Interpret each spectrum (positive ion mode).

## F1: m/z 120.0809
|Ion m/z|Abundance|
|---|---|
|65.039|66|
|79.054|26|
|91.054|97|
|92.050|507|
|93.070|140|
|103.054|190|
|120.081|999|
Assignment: The ion is C8H10N+. (p = 1.00). RT = 2.8 min.
Assigned peaks: m/z 65.039 C5H5+ (C3H5N lost) | m/z 79.054 C6H7+ (C2H3N lost) | m/z 91.054 C7H7+ (CH3N lost) | m/z 92.050 C6H6N+ (C2H4 lost) | m/z 93.070 C7H9+ (HCN lost) | m/z 103.054 C8H7+ (NH3 lost) | m/z 120.081 precursor

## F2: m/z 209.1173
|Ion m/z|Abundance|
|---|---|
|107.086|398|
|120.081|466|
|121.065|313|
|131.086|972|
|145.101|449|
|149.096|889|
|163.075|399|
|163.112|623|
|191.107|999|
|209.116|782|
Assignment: The ion is best explained as C12H17O3+. RT = 2.9 min.
Assigned peaks: m/z 107.086 C8H11+ (C4H6O3 lost) | m/z 121.065 C8H9O+ (C4H8O2 lost) | m/z 131.086 C10H11+ (C2H6O3 lost) | m/z 145.101 C11H13+ (CH2O2 + H2O lost) | m/z 149.096 C10H13O+ (C2H4O2 lost) | m/z 163.075 C10H11O2+ (C2H6O lost) | m/z 163.112 C11H15O+ (CH2O2 lost) | m/z 191.107 C12H15O2+ (H2O lost) | m/z 209.116 precursor

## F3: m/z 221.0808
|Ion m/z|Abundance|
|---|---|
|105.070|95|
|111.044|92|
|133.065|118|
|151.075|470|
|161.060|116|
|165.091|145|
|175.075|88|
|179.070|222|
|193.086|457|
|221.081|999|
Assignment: The ion is C12H13O4+. (p = 1.00). RT = 3.0 min.
Assigned peaks: m/z 105.070 C8H9+ (C4H4O4 lost) | m/z 111.044 C6H7O2+ (C6H6O2 lost) | m/z 133.065 C9H9O+ (C3H4O3 lost) | m/z 151.075 C9H11O2+ (C3H2O2 lost) | m/z 161.060 C10H9O2+ (C2H4O2 lost) | m/z 165.091 C10H13O2+ (C2O2 lost) | m/z 175.075 C11H11O2+ (CH2O2 lost) | m/z 179.070 C10H11O3+ (C2H2O lost) | m/z 193.086 C11H13O3+ (CO lost) | m/z 221.081 precursor

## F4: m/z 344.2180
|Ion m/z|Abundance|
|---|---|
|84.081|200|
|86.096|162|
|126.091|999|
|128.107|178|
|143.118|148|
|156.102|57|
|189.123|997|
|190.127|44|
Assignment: C16H30N3O5+; most likely C16H29N3O5 as [M+H]+. No structure assigned. Likely class: Carboxylic acids and derivatives. (p = 1.00). RT = 3.0 min.
Assigned peaks: m/z 84.081 C5H10N+ | m/z 86.096 C5H12N+ | m/z 126.091 C7H12NO+ | m/z 128.107 C7H14NO+ | m/z 143.118 C7H15N2O+ | m/z 156.102 C8H14NO2+ (C8H16N2O3 lost) | m/z 189.123 C8H17N2O3+ (C8H13NO2 lost)
Possible structures for C16H29N3O5 [M+H]+ (probability): 15% CC(=O)NCCCCC(NC(=O)C(CC(C)C)NC(C)=O)C(=O)O (in silico) | 4% CCC(C)C(NC(C)=O)C(=O)NC(CCCCNC(C)=O)C(=O)O (in silico) | 81% something else

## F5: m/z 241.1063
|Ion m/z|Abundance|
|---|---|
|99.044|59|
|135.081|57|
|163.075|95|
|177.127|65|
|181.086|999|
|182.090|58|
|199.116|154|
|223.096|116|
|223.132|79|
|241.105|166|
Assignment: C12H17O5+; most likely C12H16O5 as [M+H]+. No structure assigned. (p = 0.92). RT = 3.0 min.
Assigned peaks: m/z 99.044 C5H7O2+ (C7H10O3 lost) | m/z 135.081 C9H11O+ (C3H6O4 lost) | m/z 163.075 C10H11O2+ (C2H6O3 lost) | m/z 181.086 C10H13O3+ (C2H4O2 lost) | m/z 223.096 C12H15O4+ (H2O lost) | m/z 241.105 precursor
Possible structures for C12H16O5 [M+H]+ (probability): 7% CMPF, CCCc1oc(CCC(=O)O)c(C(=O)O)c1C | 4% 3,4-dimethyl-5-carboxyethyl-2-furanpropanoic acid, Cc1c(CCC(=O)O)oc(CCC(=O)O)c1C | 89% something else

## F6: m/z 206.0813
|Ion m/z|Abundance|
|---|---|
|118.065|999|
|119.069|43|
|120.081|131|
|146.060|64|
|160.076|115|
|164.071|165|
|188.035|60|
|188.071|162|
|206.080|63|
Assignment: C11H12NO3+; most likely C11H11NO3 as [M+H]+. No structure assigned. (p = 0.85). RT = 3.1 min.
Assigned peaks: m/z 118.065 C8H8N+ (C3H4O3 lost) | m/z 120.081 C8H10N+ (C3H2O3 lost) | m/z 146.060 C9H8NO+ (C2H4O2 lost) | m/z 160.076 C10H10NO+ (CH2O2 lost) | m/z 164.071 C9H10NO2+ (C2H2O lost) | m/z 188.071 C11H10NO2+ (H2O lost) | m/z 206.080 precursor
Possible structures (probability): 30% 2-acetamido-3-phenylprop-2-enoic acid, CC(=O)NC(=Cc1ccccc1)C(=O)O as [M+H]+ | 4% 2-acetamido-3-hydroxy-3-phenylpropanoic acid, CC(=O)NC(C(=O)O)C(O)c1ccccc1 as [M+H-H2O]+ | 3% 3-acetamido-2-phenylprop-2-enoic acid, CC(=O)NC=C(C(=O)O)c1ccccc1 as [M+H]+ | 63% something else

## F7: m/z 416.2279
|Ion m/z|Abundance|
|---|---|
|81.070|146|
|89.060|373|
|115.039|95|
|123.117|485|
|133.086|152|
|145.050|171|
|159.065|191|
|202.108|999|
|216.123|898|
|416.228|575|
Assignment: C20H34NO8+; most likely C20H33NO8 as [M+H]+. No structure assigned. (p = 0.96). RT = 2.9 min.
Assigned peaks: m/z 81.070 C6H9+ | m/z 89.060 C4H9O2+ | m/z 115.039 C5H7O3+ | m/z 123.117 C9H15+ | m/z 133.086 C6H13O3+ | m/z 145.050 C6H9O4+ | m/z 159.065 C7H11O4+ | m/z 202.108 C9H16NO4+ | m/z 216.123 C10H18NO4+ | m/z 416.228 precursor

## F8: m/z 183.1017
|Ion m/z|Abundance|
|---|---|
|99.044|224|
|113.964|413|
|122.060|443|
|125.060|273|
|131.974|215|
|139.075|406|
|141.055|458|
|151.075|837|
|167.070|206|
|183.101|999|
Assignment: The ion is C10H15O3+. (p = 0.93). RT = 3.0 min.
Assigned peaks: m/z 99.044 C5H7O2+ (C5H8O lost) | m/z 125.060 C7H9O2+ (C3H6O lost) | m/z 139.075 C8H11O2+ (C2H4O lost) | m/z 141.055 C7H9O3+ (C3H6 lost) | m/z 151.075 C9H11O2+ (CH4O lost) | m/z 167.070 C9H11O3+ (CH4 lost) | m/z 183.101 precursor

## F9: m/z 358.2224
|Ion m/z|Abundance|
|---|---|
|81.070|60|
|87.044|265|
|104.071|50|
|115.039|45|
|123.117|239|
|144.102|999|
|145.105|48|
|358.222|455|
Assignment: The ion is C18H32NO6+. (p = 0.91). RT = 2.8 min.
Assigned peaks: m/z 81.070 C6H9+ | m/z 87.044 C4H7O2+ | m/z 104.071 C4H10NO2+ | m/z 115.039 C5H7O3+ | m/z 123.117 C9H15+ | m/z 144.102 C7H14NO2+ | m/z 358.222 precursor

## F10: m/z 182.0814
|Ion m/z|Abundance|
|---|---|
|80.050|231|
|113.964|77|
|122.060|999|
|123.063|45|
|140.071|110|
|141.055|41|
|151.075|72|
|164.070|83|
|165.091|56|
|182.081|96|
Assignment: C9H12NO3+; most likely C9H11NO3 as [M+H]+. No structure assigned. (p = 0.99). RT = 3.1 min.
Assigned peaks: m/z 80.050 C5H6N+ (C4H6O3 lost) | m/z 122.060 C7H8NO+ (C2H4O2 lost) | m/z 140.071 C7H10NO2+ (C2H2O lost) | m/z 141.055 C7H9O3+ (C2H3N lost) | m/z 164.070 C9H10NO2+ (H2O lost) | m/z 182.081 precursor

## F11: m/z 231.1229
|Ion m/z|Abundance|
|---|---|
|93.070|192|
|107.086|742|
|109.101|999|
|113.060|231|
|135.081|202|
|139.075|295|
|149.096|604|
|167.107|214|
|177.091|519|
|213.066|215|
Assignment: C11H19O5+; most likely C11H18O5 as [M+H]+. No structure assigned. (p = 0.91). RT = 3.1 min.
Assigned peaks: m/z 93.070 C7H9+ (C4H10O5 lost) | m/z 107.086 C8H11+ (C3H8O5 lost) | m/z 109.101 C8H13+ (C3H6O5 lost) | m/z 113.060 C6H9O2+ (C5H10O3 lost) | m/z 135.081 C9H11O+ (C2H8O4 lost) | m/z 139.075 C8H11O2+ (C3H8O3 lost) | m/z 149.096 C10H13O+ (CH6O4 lost) | m/z 167.107 C10H15O2+ (CH2O2 + H2O lost) | m/z 177.091 C11H13O2+ (3 H2O lost)

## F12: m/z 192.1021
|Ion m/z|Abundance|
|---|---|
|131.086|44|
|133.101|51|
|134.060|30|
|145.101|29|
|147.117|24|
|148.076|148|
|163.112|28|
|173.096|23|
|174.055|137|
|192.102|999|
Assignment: The ion is C11H14NO2+. (p = 1.00). RT = 3.0 min.
Assigned peaks: m/z 131.086 C10H11+ (CH3NO2 lost) | m/z 133.101 C10H13+ (CHNO2 lost) | m/z 134.060 C8H8NO+ (C3H6O lost) | m/z 148.076 C9H10NO+ (C2H4O lost) | m/z 192.102 precursor

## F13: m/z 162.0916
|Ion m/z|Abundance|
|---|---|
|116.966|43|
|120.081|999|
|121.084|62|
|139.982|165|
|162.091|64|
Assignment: The ion is C10H12NO+. (p = 1.00). RT = 2.9 min.
Assigned peaks: m/z 120.081 C8H10N+ (C2H2O lost) | m/z 162.091 precursor

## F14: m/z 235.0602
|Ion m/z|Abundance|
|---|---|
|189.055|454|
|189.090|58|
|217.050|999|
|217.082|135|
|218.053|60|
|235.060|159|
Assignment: C12H11O5+; most likely C12H10O5 as [M+H]+. No structure assigned. (p = 0.94). RT = 3.0 min.
Assigned peaks: m/z 189.055 C11H9O3+ (CH2O2 lost) | m/z 217.050 C12H9O4+ (H2O lost) | m/z 235.060 precursor
Possible structures for C12H10O5 [M+H]+ (probability): 12% Cc1cc(=O)c2c(CC(=O)O)cc(O)cc2o1 | 8% Anhydrobrazilic Acid, COc1ccc2c(=O)c(CC(=O)O)coc2c1 | 4% 6-acetyl-5,7-dihydroxy-2-methylchromen-4-one, CC(=O)c1c(O)cc2oc(C)cc(=O)c2c1O | 76% something else

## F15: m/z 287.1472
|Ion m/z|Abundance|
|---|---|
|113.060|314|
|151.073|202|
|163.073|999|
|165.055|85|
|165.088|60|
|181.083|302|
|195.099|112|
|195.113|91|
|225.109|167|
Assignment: Unknown. RT = 2.9 min

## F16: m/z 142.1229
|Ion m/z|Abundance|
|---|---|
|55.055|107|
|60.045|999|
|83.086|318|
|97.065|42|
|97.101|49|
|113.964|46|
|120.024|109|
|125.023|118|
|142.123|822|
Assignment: C8H16NO+; most likely C8H15NO as [M+H]+. No structure assigned. (p = 0.93). RT = 2.9 min.
Assigned peaks: m/z 55.055 C4H7+ (C4H9NO lost) | m/z 60.045 C2H6NO+ (C6H10 lost) | m/z 83.086 C6H11+ (C2H5NO lost) | m/z 97.065 C6H9O+ (C2H7N lost) | m/z 97.101 C7H13+ (CH3NO lost) | m/z 142.123 precursor
Possible structures for C8H15NO [M+H]+ (probability): 47% N-Cyclohexylacetamide, CC(=O)NC1CCCCC1 | 53% something else

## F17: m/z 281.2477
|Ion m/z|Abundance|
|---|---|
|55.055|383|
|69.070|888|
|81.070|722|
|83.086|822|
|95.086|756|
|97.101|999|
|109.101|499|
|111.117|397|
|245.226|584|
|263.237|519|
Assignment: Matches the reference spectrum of FA 18:2: C18H32O2, ion [M+H]+. Compound class: fatty acid. RT = 3.0 min.
Assigned peaks: m/z 69.070 C5H9+ | m/z 81.070 C6H9+ | m/z 83.086 C6H11+ (C12H22O2 lost) | m/z 95.086 C7H11+ (C11H22O2 lost) | m/z 97.101 C7H13+ (C11H20O2 lost) | m/z 109.101 C8H13+ (C10H20O2 lost) | m/z 111.117 C8H15+ (C10H18O2 lost) | m/z 245.226 C18H29+ (2 H2O lost) | m/z 263.237 C18H31O+ (H2O lost)

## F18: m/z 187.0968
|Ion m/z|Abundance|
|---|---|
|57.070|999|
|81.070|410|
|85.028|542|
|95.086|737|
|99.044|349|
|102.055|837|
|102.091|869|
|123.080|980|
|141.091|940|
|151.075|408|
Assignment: C9H15O4+; most likely C9H14O4 as [M+H]+. No structure assigned. (p = 0.94). RT = 2.8 min.
Assigned peaks: m/z 57.070 C4H9+ (C5H6O4 lost) | m/z 81.070 C6H9+ (C3H6O4 lost) | m/z 85.028 C4H5O2+ (C5H10O2 lost) | m/z 95.086 C7H11+ (C2H4O4 lost) | m/z 99.044 C5H7O2+ (C4H8O2 lost) | m/z 123.080 C8H11O+ (CH2O2 + H2O lost) | m/z 141.091 C8H13O2+ (CH2O2 lost) | m/z 151.075 C9H11O2+ (2 H2O lost)

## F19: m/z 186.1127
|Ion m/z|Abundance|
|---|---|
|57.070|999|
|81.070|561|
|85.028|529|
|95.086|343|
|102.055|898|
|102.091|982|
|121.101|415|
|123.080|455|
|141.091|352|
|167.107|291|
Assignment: The ion is C9H16NO3+. (p = 0.99). RT = 2.8 min.
Assigned peaks: m/z 57.070 C4H9+ (C5H7NO3 lost) | m/z 81.070 C6H9+ (C3H7NO3 lost) | m/z 85.028 C4H5O2+ (C5H11NO lost) | m/z 95.086 C7H11+ (C2H5NO3 lost) | m/z 102.055 C4H8NO2+ (C5H8O lost) | m/z 102.091 C5H12NO+ (C4H4O2 lost) | m/z 123.080 C8H11O+ (CH5NO2 lost) | m/z 141.091 C8H13O2+ (CH3NO lost)

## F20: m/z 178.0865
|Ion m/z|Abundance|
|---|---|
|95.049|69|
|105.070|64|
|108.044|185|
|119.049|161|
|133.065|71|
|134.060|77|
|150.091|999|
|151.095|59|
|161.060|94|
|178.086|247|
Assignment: The ion is C10H12NO2+. (p = 1.00). RT = 2.9 min.
Assigned peaks: m/z 95.049 C6H7O+ (C4H5NO lost) | m/z 105.070 C8H9+ (C2H3NO2 lost) | m/z 108.044 C6H6NO+ (C4H6O lost) | m/z 119.049 C8H7O+ (C2H5NO lost) | m/z 133.065 C9H9O+ (CH3NO lost) | m/z 134.060 C8H8NO+ (C2H4O lost) | m/z 150.091 C9H12NO+ (CO lost) | m/z 161.060 C10H9O2+ (NH3 lost) | m/z 178.086 precursor

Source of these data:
Sample origin: Alternaria
Mass spectrometer: Q Exactive
Time: 3 weeks
Method: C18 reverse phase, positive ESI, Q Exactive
Material: fungal culture extract
Extract: ethyl acetate
Data set: Chemical and Genetic Fungal Diversity
Accession: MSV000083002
